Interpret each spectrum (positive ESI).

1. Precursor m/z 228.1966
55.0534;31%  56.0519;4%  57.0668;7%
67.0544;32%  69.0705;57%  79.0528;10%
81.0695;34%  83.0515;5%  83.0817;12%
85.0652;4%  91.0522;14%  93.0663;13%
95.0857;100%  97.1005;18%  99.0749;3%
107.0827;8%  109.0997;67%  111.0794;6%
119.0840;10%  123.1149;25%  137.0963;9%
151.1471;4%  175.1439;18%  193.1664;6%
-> Composition C13H26NO2+; not identified further. Likely class: Fatty Acyls. Estimated probability 1.00. RT = 22.3 min.
Assigned peaks: 55.0534 = C4H7+ | 67.0544 = C5H7+ | 69.0705 = C5H9+ | 79.0528 = C6H7+ | 81.0695 = C6H9+ | 95.0857 = C7H11+ | 97.1005 = C7H13+ | 109.0997 = C8H13+ | 111.0794 = C7H11O+ | 119.0840 = C9H11+ | 123.1149 = C9H15+ | 151.1471 = C11H19+

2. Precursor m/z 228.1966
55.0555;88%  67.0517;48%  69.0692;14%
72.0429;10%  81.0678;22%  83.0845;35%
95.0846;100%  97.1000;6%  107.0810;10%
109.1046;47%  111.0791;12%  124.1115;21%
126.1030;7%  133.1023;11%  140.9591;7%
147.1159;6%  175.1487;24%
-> Composition C13H26NO2+; not identified further. Estimated probability 1.00. RT = 21.7 min.
Assigned peaks: 55.0555 = C4H7+ | 69.0692 = C5H9+ | 72.0429 = C3H6NO+ | 83.0845 = C6H11+ | 95.0846 = C7H11+ | 97.1000 = C7H13+ | 111.0791 = C7H11O+ | 124.1115 = C8H14N+ | 147.1159 = C11H15+ | 175.1487 = C13H19+

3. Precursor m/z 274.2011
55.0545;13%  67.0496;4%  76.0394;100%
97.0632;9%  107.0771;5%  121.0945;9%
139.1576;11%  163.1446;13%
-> Ion C14H28NO4+, likely [M+H]+ of C14H27NO4; structure open. Likely class: Carboxylic acids and derivatives. Estimated probability 0.94. RT = 22.4 min.
Assigned peaks: 55.0545 = C4H7+ | 76.0394 = C2H6NO2+ | 97.0632 = C6H9O+

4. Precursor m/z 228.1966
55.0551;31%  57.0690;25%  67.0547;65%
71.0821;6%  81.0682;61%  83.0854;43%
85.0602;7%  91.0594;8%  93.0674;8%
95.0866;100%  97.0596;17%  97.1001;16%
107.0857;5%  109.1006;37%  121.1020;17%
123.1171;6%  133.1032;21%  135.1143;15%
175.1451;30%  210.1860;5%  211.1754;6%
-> Composition C13H26NO2+; not identified further. Estimated probability 1.00. RT = 22.5 min.
Assigned peaks: 55.0551 = C4H7+ | 57.0690 = C4H9+ | 67.0547 = C5H7+ | 81.0682 = C6H9+ | 83.0854 = C6H11+ | 95.0866 = C7H11+ | 97.1001 = C7H13+ | 107.0857 = C8H11+ | 109.1006 = C8H13+ | 121.1020 = C9H13+ | 123.1171 = C9H15+ | 210.1860 = C13H24NO+

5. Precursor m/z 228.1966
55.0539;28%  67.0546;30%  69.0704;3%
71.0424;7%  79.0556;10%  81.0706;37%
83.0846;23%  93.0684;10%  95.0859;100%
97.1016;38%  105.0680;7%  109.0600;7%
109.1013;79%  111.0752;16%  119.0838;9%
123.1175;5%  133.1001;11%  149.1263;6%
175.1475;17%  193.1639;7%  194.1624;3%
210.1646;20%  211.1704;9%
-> Composition C13H26NO2+; not identified further. Estimated probability 1.00. RT = 21.9 min.
Assigned peaks: 55.0539 = C4H7+ | 67.0546 = C5H7+ | 81.0706 = C6H9+ | 83.0846 = C6H11+ | 93.0684 = C7H9+ | 95.0859 = C7H11+ | 97.1016 = C7H13+ | 105.0680 = C8H9+ | 109.1013 = C8H13+ | 119.0838 = C9H11+ | 123.1175 = C9H15+ | 133.1001 = C10H13+ | 175.1475 = C13H19+

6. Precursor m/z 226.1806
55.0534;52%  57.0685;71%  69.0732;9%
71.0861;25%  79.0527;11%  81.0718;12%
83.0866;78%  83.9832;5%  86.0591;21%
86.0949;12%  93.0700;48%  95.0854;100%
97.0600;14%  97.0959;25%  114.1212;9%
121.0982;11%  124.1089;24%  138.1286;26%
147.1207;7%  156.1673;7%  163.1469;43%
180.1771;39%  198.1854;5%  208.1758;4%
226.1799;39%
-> Composition C13H24NO2+; not identified further. Estimated probability 1.00. RT = 20.5 min.
Assigned peaks: 55.0534 = C4H7+ | 57.0685 = C4H9+ | 71.0861 = C5H11+ | 79.0527 = C6H7+ | 83.0866 = C6H11+ | 86.0591 = C4H8NO+ | 86.0949 = C5H12N+ | 93.0700 = C7H9+ | 95.0854 = C7H11+ | 138.1286 = C9H16N+ | 163.1469 = C12H19+ | 198.1854 = C12H24NO+ | 226.1799 = C13H24NO2+ (precursor)

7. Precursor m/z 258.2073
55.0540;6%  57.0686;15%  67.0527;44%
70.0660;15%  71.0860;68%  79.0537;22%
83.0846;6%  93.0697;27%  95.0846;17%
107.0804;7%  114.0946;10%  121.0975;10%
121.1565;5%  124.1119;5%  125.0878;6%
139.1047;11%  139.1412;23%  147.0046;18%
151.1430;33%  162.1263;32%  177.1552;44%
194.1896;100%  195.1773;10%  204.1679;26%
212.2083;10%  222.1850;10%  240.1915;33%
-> Composition C14H28NO3+; not identified further. Estimated probability 0.97. RT = 22.6 min.
Assigned peaks: 55.0540 = C4H7+ | 57.0686 = C4H9+ | 67.0527 = C5H7+ | 70.0660 = C4H8N+ | 71.0860 = C5H11+ | 79.0537 = C6H7+ | 83.0846 = C6H11+ | 93.0697 = C7H9+ | 95.0846 = C7H11+ | 124.1119 = C8H14N+ | 162.1263 = C11H16N+ | 194.1896 = C13H24N+ | 222.1850 = C14H24NO+

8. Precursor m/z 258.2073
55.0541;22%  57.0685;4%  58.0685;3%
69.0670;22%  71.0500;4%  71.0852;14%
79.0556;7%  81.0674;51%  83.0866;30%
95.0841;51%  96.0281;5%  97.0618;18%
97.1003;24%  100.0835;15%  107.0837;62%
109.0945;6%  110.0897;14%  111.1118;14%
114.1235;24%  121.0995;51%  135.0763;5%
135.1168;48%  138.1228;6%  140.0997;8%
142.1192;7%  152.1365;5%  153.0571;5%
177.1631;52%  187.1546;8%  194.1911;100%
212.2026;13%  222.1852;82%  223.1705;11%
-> Composition C14H28NO3+; not identified further. Estimated probability 0.96. RT = 22.4 min.
Assigned peaks: 55.0541 = C4H7+ | 71.0852 = C5H11+ | 83.0866 = C6H11+ | 95.0841 = C7H11+ | 97.1003 = C7H13+ | 107.0837 = C8H11+ | 121.0995 = C9H13+ | 135.1168 = C10H15+ | 177.1631 = C13H21+ | 194.1911 = C13H24N+ | 222.1852 = C14H24NO+ | 223.1705 = C14H23O2+

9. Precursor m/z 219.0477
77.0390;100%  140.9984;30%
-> [M+H]+ of C12H10O2S: Diphenylsulfone, O=S(=O)(c1ccccc1)c1ccccc1. Likely class: Benzene and substituted derivatives. Estimated probability 0.96. RT = 21.1 min.
Assigned peaks: 77.0390 = C6H5+ phenyl
Candidates for C12H10O2S [M+H]+, with the chance of each: Diphenylsulfone, O=S(=O)(c1ccccc1)c1ccccc1 0.96 | not listed 0.04

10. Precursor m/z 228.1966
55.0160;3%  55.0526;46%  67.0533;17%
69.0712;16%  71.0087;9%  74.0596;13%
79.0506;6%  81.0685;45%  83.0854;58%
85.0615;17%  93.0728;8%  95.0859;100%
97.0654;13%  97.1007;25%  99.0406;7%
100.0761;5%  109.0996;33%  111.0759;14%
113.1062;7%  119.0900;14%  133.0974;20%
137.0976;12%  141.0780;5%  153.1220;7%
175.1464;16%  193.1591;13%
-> Composition C13H26NO2+; not identified further. Estimated probability 1.00. RT = 22.7 min.
Assigned peaks: 55.0526 = C4H7+ | 67.0533 = C5H7+ | 74.0596 = C3H8NO+ | 81.0685 = C6H9+ | 83.0854 = C6H11+ | 95.0859 = C7H11+ | 97.0654 = C6H9O+ | 97.1007 = C7H13+ | 100.0761 = C5H10NO+ | 109.0996 = C8H13+ | 175.1464 = C13H19+ | 193.1591 = C13H21O+

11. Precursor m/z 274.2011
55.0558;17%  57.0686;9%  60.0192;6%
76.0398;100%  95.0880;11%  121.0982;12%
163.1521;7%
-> Ion C14H28NO4+, likely [M+H]+ of C14H27NO4; structure open. Likely class: Carboxylic acids and derivatives. Estimated probability 0.96. RT = 22.8 min.
Assigned peaks: 57.0686 = C4H9+ | 76.0398 = C2H6NO2+

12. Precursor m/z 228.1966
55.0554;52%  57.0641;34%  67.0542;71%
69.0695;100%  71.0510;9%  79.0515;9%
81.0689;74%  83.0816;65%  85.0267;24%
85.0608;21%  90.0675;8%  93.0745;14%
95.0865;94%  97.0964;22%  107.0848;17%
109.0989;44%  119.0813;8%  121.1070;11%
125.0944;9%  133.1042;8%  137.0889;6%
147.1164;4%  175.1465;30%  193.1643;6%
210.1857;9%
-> Composition C13H26NO2+; not identified further. Likely class: Fatty Acyls. Estimated probability 1.00. RT = 22.7 min.
Assigned peaks: 55.0554 = C4H7+ | 67.0542 = C5H7+ | 69.0695 = C5H9+ | 81.0689 = C6H9+ | 85.0267 = C4H5O2+ | 95.0865 = C7H11+ | 107.0848 = C8H11+ | 125.0944 = C8H13O+ | 175.1465 = C13H19+ | 210.1857 = C13H24NO+

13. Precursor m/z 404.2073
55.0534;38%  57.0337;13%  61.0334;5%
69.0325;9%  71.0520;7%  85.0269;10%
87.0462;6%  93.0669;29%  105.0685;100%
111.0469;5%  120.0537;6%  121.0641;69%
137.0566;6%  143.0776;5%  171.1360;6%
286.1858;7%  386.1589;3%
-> Ion C22H30NO6+, likely [M+NH4]+ of C22H26O6; structure open. Estimated probability 0.92. RT = 24.2 min.
Assigned peaks: 55.0534 = C4H7+ | 57.0337 = C3H5O+ | 69.0325 = C4H5O+ | 85.0269 = C4H5O2+ | 105.0685 = C8H9+ | 121.0641 = C8H9O+ | 171.1360 = C10H19O2+
Candidates for C22H26O6 [M+NH4]+, with the chance of each: Cc1ccc(C2OC3COC(c4ccc(C)cc4)OC3C(C(O)CO)O2)cc1 0.47 | Cc1ccc(C2OCC(C(O)C(O)C3COC(c4ccc(C)cc4)O3)O2)cc1 0.09 | Cc1ccccc1C1OC2COC(c3ccccc3C)OC2C(C(O)CO)O1 0.04 | Cc1ccc(C2OCC(C3OC(c4ccc(C)cc4)OC3C(O)CO)O2)cc1 0.03 | not listed 0.37

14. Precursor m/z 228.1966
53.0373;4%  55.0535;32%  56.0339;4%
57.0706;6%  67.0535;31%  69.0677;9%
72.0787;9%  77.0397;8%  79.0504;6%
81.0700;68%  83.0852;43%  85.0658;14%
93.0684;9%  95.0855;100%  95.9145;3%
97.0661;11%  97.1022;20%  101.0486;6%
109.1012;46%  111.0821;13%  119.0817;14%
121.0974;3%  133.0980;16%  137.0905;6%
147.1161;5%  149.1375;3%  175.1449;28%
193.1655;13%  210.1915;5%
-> Composition C13H26NO2+; not identified further. Estimated probability 1.00. RT = 22.5 min.
Assigned peaks: 55.0535 = C4H7+ | 57.0706 = C4H9+ | 67.0535 = C5H7+ | 77.0397 = C6H5+ | 81.0700 = C6H9+ | 83.0852 = C6H11+ | 85.0658 = C5H9O+ | 93.0684 = C7H9+ | 95.0855 = C7H11+ | 97.1022 = C7H13+ | 109.1012 = C8H13+ | 147.1161 = C11H15+

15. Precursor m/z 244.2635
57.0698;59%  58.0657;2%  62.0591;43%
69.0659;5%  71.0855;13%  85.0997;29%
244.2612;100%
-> Ion C15H34NO+, likely [M+H]+ of C15H33NO; structure open. Estimated probability 0.99. RT = 25.1 min.
Assigned peaks: 57.0698 = C4H9+ | 62.0591 = C2H8NO+ | 71.0855 = C5H11+ | 85.0997 = C6H13+ | 244.2612 = C15H34NO+ (precursor)
Candidates for C15H33NO [M+H]+, with the chance of each: 2-(tridecan-2-ylamino)ethanol, CCCCCCCCCCCC(C)NCCO 0.16 | not listed 0.84

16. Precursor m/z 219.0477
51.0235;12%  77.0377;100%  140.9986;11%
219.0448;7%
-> Diphenylsulfone, O=S(=O)(c1ccccc1)c1ccccc1 or a close isomer (C12H10O2S, [M+H]+). Likely class: Benzene and substituted derivatives. Estimated probability 0.91. RT = 21.5 min.
Assigned peaks: 51.0235 = C4H3+ | 77.0377 = C6H5+ | 140.9986 = C6H5O2S+ | 219.0448 = C12H11O2S+ (precursor)
Candidates for C12H10O2S [M+H]+, with the chance of each: Diphenylsulfone, O=S(=O)(c1ccccc1)c1ccccc1 0.46 | not listed 0.54

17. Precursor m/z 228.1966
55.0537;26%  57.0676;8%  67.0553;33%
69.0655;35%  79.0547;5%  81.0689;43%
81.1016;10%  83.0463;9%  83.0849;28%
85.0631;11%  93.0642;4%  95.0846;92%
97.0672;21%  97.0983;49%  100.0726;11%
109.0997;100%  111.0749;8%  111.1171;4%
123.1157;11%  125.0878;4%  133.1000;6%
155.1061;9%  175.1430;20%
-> Composition C13H26NO2+; not identified further. Estimated probability 1.00. RT = 22.1 min.
Assigned peaks: 55.0537 = C4H7+ | 67.0553 = C5H7+ | 79.0547 = C6H7+ | 81.0689 = C6H9+ | 83.0849 = C6H11+ | 85.0631 = C5H9O+ | 95.0846 = C7H11+ | 109.0997 = C8H13+ | 123.1157 = C9H15+ | 133.1000 = C10H13+ | 155.1061 = C9H15O2+

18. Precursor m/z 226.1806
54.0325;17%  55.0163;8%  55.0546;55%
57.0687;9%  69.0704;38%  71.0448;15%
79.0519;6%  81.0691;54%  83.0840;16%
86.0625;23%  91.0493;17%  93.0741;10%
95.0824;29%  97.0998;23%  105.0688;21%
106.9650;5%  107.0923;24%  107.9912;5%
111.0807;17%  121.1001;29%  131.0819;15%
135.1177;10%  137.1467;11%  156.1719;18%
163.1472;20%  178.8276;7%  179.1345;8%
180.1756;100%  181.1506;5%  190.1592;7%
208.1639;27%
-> Composition C13H24NO2+; not identified further. Estimated probability 1.00. RT = 20.5 min.
Assigned peaks: 54.0325 = C3H4N+ | 55.0163 = C3H3O+ | 55.0546 = C4H7+ | 57.0687 = C4H9+ | 69.0704 = C5H9+ | 81.0691 = C6H9+ | 83.0840 = C6H11+ | 97.0998 = C7H13+ | 105.0688 = C8H9+ | 111.0807 = C7H11O+ | 121.1001 = C9H13+ | 135.1177 = C10H15+ | 163.1472 = C12H19+ | 180.1756 = C12H22N+ | 190.1592 = C13H20N+

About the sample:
Source: Vibrio cholerae
Acquired on: 6530A Q-TOF LC/MS
Preparation in this study: Cells washed with PBS, extracted with methanol:acetonitrile:ethyl acetate (1:1:1) by sonication, resuspended in water:acetonitrile 80:20. Nano-LC C18 with Q-TOF 6530 in positive mode, data-dependent MS2.
Sample metadata: strain: O1 El Tor A1552 smooth variant; medium: Lysogeny Broth
Study: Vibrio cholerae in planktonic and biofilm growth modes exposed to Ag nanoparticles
Tags: vibrio cholerae, silver nanoparticles, planktonic, biofilm
MassIVE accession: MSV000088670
